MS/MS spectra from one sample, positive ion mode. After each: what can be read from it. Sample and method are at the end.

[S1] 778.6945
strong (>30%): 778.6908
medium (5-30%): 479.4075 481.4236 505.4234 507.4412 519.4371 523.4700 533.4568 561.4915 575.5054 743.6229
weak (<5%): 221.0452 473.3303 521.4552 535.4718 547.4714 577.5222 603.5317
[M+NH4]+ of TG 45:2, C48H88O6 (rule-based lipid annotation). It comes off at 581 s.
Assigned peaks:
  479.4075 C30H55O4+
  481.4236 C30H57O4+
  505.4234 C32H57O4+
  507.4412 C32H59O4+
  519.4371 C33H59O4+
  521.4552 C33H61O4+
  523.4700 C33H63O4+
  533.4568 C34H61O4+
  535.4718 C34H63O4+
  547.4714 C35H63O4+
  575.5054 C37H67O4+
  577.5222 C37H69O4+
  603.5317 C39H71O4+ (C9H21NO2 lost)
  778.6908 precursor

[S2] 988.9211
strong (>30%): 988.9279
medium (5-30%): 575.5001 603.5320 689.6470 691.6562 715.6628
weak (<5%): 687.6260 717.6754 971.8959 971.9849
Tentative composition C63H122NO6+. It comes off at 692 s.
Assigned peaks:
  575.5001 C37H67O4+
  603.5320 C39H71O4+
  687.6260 C45H83O4+
  689.6470 C45H85O4+
  691.6562 C45H87O4+
  715.6628 C47H87O4+
  717.6754 C47H89O4+
  971.8959 C63H119O6+ (NH3 lost)
  988.9279 precursor

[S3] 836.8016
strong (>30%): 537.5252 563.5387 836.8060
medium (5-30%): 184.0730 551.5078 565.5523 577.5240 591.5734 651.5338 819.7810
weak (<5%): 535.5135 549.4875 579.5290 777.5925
Tentative composition C53H106NO5+. It comes off at 656 s.
Assigned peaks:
  537.5252 C35H69O3+
  563.5387 C37H71O3+
  565.5523 C37H73O3+
  591.5734 C39H75O3+
  819.7810 C53H103O5+ (NH3 lost)
  836.8060 precursor

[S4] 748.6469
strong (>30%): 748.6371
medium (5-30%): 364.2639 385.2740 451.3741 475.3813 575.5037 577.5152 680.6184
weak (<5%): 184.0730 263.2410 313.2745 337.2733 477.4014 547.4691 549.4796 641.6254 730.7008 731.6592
Precursor ion composition C46H86NO6+; no structure assigned. It comes off at 551 s.
Assigned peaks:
  184.0730 C9H12O4+•
  313.2745 C19H37O3+
  337.2733 C21H37O3+
  364.2639 C25H34NO+
  385.2740 C25H37O3+
  547.4691 C35H63O4+
  575.5037 C37H67O4+ (C9H19NO2 lost)
  577.5152 C37H69O4+ (C9H17NO2 lost)
  641.6254 C44H81O2+ (C2H5NO4 lost)
  680.6184 C42H82NO5+ (C4H4O lost)
  748.6371 precursor

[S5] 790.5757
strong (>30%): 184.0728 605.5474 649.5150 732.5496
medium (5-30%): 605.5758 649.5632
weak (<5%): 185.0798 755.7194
The ion is best explained as C46H81NO7P+. It comes off at 538 s.
Assigned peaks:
  184.0728 C5H15NO4P+
  185.0798 C9H13O4+
  605.5474 C39H73O4+ (C7H8NO3P lost)
  732.5496 C44H77O6P+•

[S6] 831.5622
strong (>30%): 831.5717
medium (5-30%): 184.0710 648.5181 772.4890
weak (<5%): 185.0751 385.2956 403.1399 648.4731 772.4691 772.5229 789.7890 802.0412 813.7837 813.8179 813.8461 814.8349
Not annotated. It comes off at 660 s.

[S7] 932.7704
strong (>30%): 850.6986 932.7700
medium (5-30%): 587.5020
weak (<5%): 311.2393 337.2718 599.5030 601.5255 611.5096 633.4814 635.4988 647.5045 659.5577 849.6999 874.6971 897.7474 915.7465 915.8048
Level 3: TG 57:9 | C60H98O6 | [M+NH4]+. It comes off at 595 s.
Assigned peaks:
  587.5020 C38H67O4+
  599.5030 C39H67O4+
  635.4988 C42H67O4+
  647.5045 C43H67O4+
  850.6986 C55H94O6+•
  915.7465 C60H99O6+ (NH3 lost)
  932.7700 precursor

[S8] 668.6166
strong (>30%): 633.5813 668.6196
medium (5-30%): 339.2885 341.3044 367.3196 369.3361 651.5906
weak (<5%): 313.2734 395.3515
Level 3: DG 18:1_20:0 | C41H78O5 | [M+NH4]+. It comes off at 532 s.
Assigned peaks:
  339.2885 C21H39O3+
  341.3044 C21H41O3+
  367.3196 C23H43O3+
  369.3361 C23H45O3+
  633.5813 C41H77O4+ (H2O + NH3 lost)
  651.5906 C41H79O5+ (NH3 lost)
  668.6196 precursor

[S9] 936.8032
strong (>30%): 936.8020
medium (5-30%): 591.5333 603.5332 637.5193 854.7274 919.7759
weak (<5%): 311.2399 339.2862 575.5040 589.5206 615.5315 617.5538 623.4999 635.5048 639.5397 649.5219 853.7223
The ion is C60H106NO6+. (p = 0.99). It comes off at 618 s.
Assigned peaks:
  589.5206 C38H69O4+
  591.5333 C38H71O4+
  603.5332 C39H71O4+
  615.5315 C40H71O4+
  623.4999 C41H67O4+
  635.5048 C42H67O4+
  637.5193 C42H69O4+
  649.5219 C43H69O4+
  853.7223 C55H97O6+ (C5H9N lost)
  854.7274 C54H96NO6+ (C6H10 lost)
  919.7759 C60H103O6+ (NH3 lost)
  936.8020 precursor

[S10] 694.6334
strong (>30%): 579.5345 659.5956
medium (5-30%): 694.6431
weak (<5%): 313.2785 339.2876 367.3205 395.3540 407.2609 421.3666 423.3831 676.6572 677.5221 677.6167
C43H84NO5+; most likely C43H80O5 as [M+NH4]+. No structure assigned. (p = 0.97). It comes off at 536 s.
Assigned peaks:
  579.5345 C37H71O4+ (C6H13NO lost)
  659.5956 C43H79O4+ (H2O + NH3 lost)

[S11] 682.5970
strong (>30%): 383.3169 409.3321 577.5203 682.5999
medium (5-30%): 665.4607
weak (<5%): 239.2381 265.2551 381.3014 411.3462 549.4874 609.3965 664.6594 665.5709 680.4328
[M+NH4]+ of TG 38:1, C41H76O6 (rule-based lipid annotation). It comes off at 530 s.
Assigned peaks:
  383.3169 C23H43O4+
  409.3321 C25H45O4+
  577.5203 C37H69O4+ (C4H11NO2 lost)
  682.5999 precursor

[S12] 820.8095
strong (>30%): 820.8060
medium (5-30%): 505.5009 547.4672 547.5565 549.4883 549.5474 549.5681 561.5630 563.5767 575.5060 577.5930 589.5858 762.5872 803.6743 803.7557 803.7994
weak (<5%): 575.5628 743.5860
Unknown. It comes off at 674 s.

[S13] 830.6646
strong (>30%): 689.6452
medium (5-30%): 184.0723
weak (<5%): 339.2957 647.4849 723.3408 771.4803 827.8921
The ion is C47H93NO8P+. Likely class: Glycerophospholipids. (p = 1.00). It comes off at 536 s.
Assigned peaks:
  184.0723 C5H15NO4P+
  689.6452 C45H85O4+ (C2H8NO4P lost)

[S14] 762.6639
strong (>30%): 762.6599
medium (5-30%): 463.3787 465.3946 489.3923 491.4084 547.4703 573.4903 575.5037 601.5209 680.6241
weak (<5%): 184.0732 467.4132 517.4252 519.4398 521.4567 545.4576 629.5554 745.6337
Level 3: TG 44:3 | C47H84O6 | [M+NH4]+. It comes off at 556 s.
Assigned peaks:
  463.3787 C29H51O4+
  465.3946 C29H53O4+
  489.3923 C31H53O4+
  491.4084 C31H55O4+
  517.4252 C33H57O4+
  519.4398 C33H59O4+
  521.4567 C33H61O4+
  545.4576 C35H61O4+
  547.4703 C35H63O4+
  573.4903 C37H65O4+ (C10H23NO2 lost)
  575.5037 C37H67O4+ (C10H21NO2 lost)
  601.5209 C39H69O4+ (C8H19NO2 lost)
  745.6337 C47H85O6+ (NH3 lost)
  762.6599 precursor

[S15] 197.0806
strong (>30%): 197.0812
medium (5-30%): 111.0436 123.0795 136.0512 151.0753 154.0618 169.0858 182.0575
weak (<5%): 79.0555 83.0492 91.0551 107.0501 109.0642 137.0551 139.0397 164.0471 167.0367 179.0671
The ion is C10H13O4+. (p = 1.00). It comes off at 565 s.
Assigned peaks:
  83.0492 C5H7O+ (C5H6O3 lost)
  91.0551 C7H7+ (C3H6O4 lost)
  107.0501 C7H7O+ (C3H6O3 lost)
  109.0642 C7H9O+ (C3H4O3 lost)
  111.0436 C6H7O2+ (C4H6O2 lost)
  123.0795 C8H11O+ (C2H2O3 lost)
  136.0512 C8H8O2+•
  139.0397 C7H7O3+ (C3H6O lost)
  151.0753 C9H11O2+ (CH2O2 lost)
  154.0618 C8H10O3+•
  164.0471 C9H8O3+•
  169.0858 C9H13O3+ (CO lost)
  182.0575 C9H10O4+•
  197.0812 precursor

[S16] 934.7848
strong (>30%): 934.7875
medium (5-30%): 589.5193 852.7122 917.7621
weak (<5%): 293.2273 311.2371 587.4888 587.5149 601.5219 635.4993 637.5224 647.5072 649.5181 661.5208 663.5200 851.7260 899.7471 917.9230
The ion is C60H104NO6+. Likely class: Glycerolipids. (p = 0.99). It comes off at 608 s.
Assigned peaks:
  311.2371 C22H31O+
  589.5193 C38H69O4+
  635.4993 C42H67O4+
  637.5224 C42H69O4+
  647.5072 C43H67O4+
  649.5181 C43H69O4+
  852.7122 C54H94NO6+ (C6H10 lost)
  917.7621 C60H101O6+ (NH3 lost)
  934.7875 precursor

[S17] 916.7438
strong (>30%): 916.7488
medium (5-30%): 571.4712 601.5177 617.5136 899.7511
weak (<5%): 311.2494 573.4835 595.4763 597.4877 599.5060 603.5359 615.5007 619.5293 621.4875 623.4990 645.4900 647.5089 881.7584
Precursor ion composition C59H98NO6+; no structure assigned. It comes off at 580 s.
Assigned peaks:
  571.4712 C37H63O4+
  595.4763 C42H61NO+•
  597.4877 C39H65O4+
  601.5177 C39H69O4+
  603.5359 C39H71O4+
  617.5136 C39H69O5+
  619.5293 C39H71O5+
  621.4875 C41H65O4+
  623.4990 C41H67O4+
  645.4900 C43H65O4+
  916.7488 precursor

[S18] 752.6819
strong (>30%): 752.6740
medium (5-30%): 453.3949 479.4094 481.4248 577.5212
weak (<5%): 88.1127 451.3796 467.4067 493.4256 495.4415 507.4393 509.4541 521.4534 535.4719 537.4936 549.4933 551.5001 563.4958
C46H90NO6+; most likely C46H86O6 as [M+NH4]+. No structure assigned. Likely class: Glycerolipids. (p = 0.99). It comes off at 579 s.
Assigned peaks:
  451.3796 C28H51O4+
  453.3949 C28H53O4+
  467.4067 C29H55O4+
  479.4094 C30H55O4+
  481.4248 C30H57O4+
  493.4256 C31H57O4+
  495.4415 C31H59O4+
  507.4393 C32H59O4+
  509.4541 C32H61O4+
  521.4534 C33H61O4+
  535.4719 C34H63O4+
  551.5001 C35H67O4+
  577.5212 C37H69O4+ (C9H21NO2 lost)
  752.6740 precursor

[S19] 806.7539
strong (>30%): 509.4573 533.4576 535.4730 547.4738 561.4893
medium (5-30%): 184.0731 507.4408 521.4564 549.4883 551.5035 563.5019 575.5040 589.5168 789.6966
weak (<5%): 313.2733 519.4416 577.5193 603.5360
Not annotated. It comes off at 596 s.

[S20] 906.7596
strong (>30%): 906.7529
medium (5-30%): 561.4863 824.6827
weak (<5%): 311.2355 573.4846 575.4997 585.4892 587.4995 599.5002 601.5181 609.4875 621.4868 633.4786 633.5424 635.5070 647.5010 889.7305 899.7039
C58H100NO6+; most likely C58H96O6 as [M+NH4]+. No structure assigned. Likely class: Glycerolipids. (p = 0.97). It comes off at 592 s.
Assigned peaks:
  311.2355 C22H31O+
  561.4863 C36H65O4+
  573.4846 C37H65O4+
  585.4892 C38H65O4+
  587.4995 C38H67O4+
  599.5002 C39H67O4+
  601.5181 C39H69O4+
  609.4875 C40H65O4+
  621.4868 C41H65O4+
  633.5424 C40H73O5+
  635.5070 C42H67O4+
  647.5010 C43H67O4+
  889.7305 C58H97O6+ (NH3 lost)
  906.7529 precursor

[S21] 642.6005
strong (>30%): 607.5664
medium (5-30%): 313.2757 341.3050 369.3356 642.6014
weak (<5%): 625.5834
DG 36:0, C39H76O5, [M+NH4]+; diacylglycerol by its class-specific fragments. Only the total of carbons and double bonds is known. It comes off at 530 s.
Assigned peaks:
  341.3050 C21H41O3+
  369.3356 C23H45O3+
  607.5664 C39H75O4+ (H2O + NH3 lost)
  642.6014 precursor

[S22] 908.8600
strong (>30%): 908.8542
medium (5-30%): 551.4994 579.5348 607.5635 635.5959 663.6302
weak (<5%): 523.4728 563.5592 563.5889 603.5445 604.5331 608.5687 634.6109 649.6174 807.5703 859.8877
Lipid: TG 54:0 (C57H110O6, [M+NH4]+). Only the total of carbons and double bonds is known. It comes off at 674 s.
Assigned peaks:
  523.4728 C33H63O4+
  579.5348 C37H71O4+
  607.5635 C39H75O4+
  635.5959 C41H79O4+
  663.6302 C43H83O4+
  908.8542 precursor

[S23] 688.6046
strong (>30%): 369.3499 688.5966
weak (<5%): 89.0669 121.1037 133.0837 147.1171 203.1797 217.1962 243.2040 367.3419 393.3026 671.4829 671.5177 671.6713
cholesteryl ester; CE 20:5; C47H74O2; [M+NH4]+. It comes off at 622 s.
Assigned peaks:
  369.3499 C27H45+
  688.5966 precursor

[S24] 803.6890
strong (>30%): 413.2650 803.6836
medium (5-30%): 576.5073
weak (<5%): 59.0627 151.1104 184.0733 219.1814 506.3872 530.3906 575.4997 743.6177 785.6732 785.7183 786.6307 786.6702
The ion is C49H91N2O6+. Another ion of the same compound would help confirm this. (p = 0.94). It comes off at 556 s.
Assigned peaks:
  413.2650 C21H37N2O6+
  803.6836 precursor

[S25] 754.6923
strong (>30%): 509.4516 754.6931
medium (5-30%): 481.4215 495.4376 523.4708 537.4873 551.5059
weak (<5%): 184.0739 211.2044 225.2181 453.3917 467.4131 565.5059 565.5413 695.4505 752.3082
Lipid: TG 43:0 (C46H88O6, [M+NH4]+). Only the total of carbons and double bonds is known. It comes off at 591 s.
Assigned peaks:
  495.4376 C31H59O4+
  523.4708 C33H63O4+
  537.4873 C34H65O4+
  551.5059 C35H67O4+
  754.6931 precursor

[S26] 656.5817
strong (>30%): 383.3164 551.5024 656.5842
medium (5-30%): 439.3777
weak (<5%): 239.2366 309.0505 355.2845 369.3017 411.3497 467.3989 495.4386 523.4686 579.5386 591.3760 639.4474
C39H78NO6+; most likely C39H74O6 as [M+NH4]+. No structure assigned. Likely class: Glycerolipids. (p = 0.99). It comes off at 527 s.
Assigned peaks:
  383.3164 C23H43O4+
  439.3777 C27H51O4+
  551.5024 C35H67O4+ (C4H11NO2 lost)
  656.5842 precursor

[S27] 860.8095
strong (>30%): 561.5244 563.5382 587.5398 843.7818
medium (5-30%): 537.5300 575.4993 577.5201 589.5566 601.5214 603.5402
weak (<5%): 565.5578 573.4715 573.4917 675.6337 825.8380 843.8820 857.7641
C55H102O5, [M+NH4]+: TG O-52:3 or an isomer (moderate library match). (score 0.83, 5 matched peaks). It comes off at 645 s.
Assigned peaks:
  561.5244 C37H69O3+
  563.5382 C37H71O3+
  587.5398 C39H71O3+

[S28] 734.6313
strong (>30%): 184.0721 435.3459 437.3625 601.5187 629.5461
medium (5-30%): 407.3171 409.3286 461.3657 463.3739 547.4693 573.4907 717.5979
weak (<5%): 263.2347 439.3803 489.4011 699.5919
Lipid: TG 42:3 (C45H80O6, [M+NH4]+). It comes off at 538 s.
Assigned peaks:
  407.3171 C25H43O4+
  409.3286 C25H45O4+
  435.3459 C27H47O4+
  437.3625 C27H49O4+
  439.3803 C27H51O4+
  547.4693 C35H63O4+ (C10H21NO2 lost)
  573.4907 C37H65O4+ (C8H19NO2 lost)
  601.5187 C39H69O4+ (C6H15NO2 lost)
  629.5461 C41H73O4+ (C4H11NO2 lost)
  717.5979 C45H81O6+ (NH3 lost)

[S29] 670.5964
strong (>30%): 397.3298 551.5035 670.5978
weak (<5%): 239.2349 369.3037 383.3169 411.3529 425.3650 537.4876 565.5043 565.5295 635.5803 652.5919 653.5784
C40H80NO6+; most likely C40H76O6 as [M+NH4]+. No structure assigned. Likely class: Glycerolipids. (p = 0.96). It comes off at 537 s.
Assigned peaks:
  383.3169 C23H43O4+
  397.3298 C24H45O4+
  551.5035 C35H67O4+ (C5H13NO2 lost)
  670.5978 precursor

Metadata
Source: Mus musculus
Study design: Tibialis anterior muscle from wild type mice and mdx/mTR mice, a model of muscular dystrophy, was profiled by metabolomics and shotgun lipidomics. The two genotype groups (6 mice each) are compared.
Run details: genotype: wild type; method: positive mode; material: tibialis anterior skeletal muscle
Dataset: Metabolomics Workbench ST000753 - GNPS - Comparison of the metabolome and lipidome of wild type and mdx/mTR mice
